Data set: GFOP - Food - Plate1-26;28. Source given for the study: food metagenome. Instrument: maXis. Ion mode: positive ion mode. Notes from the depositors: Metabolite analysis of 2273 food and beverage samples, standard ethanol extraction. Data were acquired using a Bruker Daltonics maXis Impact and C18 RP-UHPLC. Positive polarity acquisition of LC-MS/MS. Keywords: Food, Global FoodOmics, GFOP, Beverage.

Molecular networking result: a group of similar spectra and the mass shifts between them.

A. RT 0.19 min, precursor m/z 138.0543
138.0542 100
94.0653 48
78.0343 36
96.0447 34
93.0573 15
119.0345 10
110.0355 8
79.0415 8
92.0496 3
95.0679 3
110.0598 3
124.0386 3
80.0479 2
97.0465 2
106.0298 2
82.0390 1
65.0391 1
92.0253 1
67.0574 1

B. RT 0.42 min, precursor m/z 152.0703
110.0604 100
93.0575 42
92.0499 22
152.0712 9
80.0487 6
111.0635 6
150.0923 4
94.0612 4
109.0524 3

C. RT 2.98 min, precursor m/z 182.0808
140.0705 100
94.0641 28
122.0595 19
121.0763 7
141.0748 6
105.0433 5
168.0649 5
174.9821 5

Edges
B - A: 14.0159 (+CH2)
C - A: 44.0265 (+C2H4O)

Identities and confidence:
B: [M+H]+ of C8H9NO2: Acetaminophen, CC(=O)Nc1ccc(O)cc1.
A: Level 3: C7H7NO2 | [M+H]+ | Homarine or isomer | C[n+]1ccccc1C(=O)[O-]. Class: Pyridines and derivatives.
C: Ion C9H12NO3+, likely [M+H]+ of C9H11NO3; structure open. Class: Pyridines and derivatives.
